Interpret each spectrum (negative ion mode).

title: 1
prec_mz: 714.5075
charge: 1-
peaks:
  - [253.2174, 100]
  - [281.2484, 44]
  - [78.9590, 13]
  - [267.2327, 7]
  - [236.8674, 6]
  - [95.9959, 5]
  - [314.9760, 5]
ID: Ion C39H73NO8P-, likely [M-H]- of C39H74NO8P; structure open. Class: Glycerophospholipids. (p = 0.98). RT 11.1 min. Energy setting: 77.
Peak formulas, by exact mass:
  281.2484 = C18H33O2-
  267.2327 = C17H31O2-
  253.2174 = C16H29O2-
  78.9590 = O3P-

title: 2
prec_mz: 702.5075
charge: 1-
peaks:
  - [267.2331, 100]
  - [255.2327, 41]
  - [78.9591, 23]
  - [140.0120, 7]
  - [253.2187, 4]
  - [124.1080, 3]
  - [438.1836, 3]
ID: Level 3: PE 16:0_17:1 | C38H74NO8P | [M-H]-. RT 11.1 min. Energy setting: 77.
Peak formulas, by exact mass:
  267.2331 = C17H31O2-
  255.2327 = C16H31O2-
  140.0120 = C2H7NO4P-
  78.9591 = O3P-

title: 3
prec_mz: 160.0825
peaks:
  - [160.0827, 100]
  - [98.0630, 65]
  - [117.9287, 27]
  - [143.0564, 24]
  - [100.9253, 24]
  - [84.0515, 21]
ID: Unassigned. RT 11.1 min. Energy setting: 77.

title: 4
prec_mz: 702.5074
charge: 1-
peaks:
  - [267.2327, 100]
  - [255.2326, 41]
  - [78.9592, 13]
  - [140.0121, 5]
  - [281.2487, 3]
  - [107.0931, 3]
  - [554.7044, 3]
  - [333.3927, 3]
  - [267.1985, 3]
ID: Head-group and chain ions give phosphatidylethanolamine: PE 16:0_17:1, C38H74NO8P, [M-H]-. RT 11.0 min. Energy setting: 77.
Peak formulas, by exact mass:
  267.2327 = C17H31O2-
  255.2326 = C16H31O2-
  140.0121 = C2H7NO4P-
  78.9592 = O3P-

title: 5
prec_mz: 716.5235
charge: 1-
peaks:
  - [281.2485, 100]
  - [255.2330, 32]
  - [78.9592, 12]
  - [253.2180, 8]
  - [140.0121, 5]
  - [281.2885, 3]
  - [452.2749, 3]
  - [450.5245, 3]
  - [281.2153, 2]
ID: Head-group and chain ions give phosphatidylethanolamine: PE 16:0_18:1, C39H76NO8P, [M-H]-. RT 11.1 min. Energy setting: 77.
Peak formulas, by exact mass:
  281.2485 = C18H33O2-
  255.2330 = C16H31O2-
  253.2180 = C16H29O2-
  140.0121 = C2H7NO4P-
  78.9592 = O3P-

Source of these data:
Organism: Escherichia coli
Instrument: Thermo Orbitrap Exploris 240
Material: bacterial cell pellet
Dose: 4x MIC
Time: 2 h
Strain: clinical isolate
Run details: timepoint: 2h; treatment: 4MIC CZA - 0MIC TGC
Data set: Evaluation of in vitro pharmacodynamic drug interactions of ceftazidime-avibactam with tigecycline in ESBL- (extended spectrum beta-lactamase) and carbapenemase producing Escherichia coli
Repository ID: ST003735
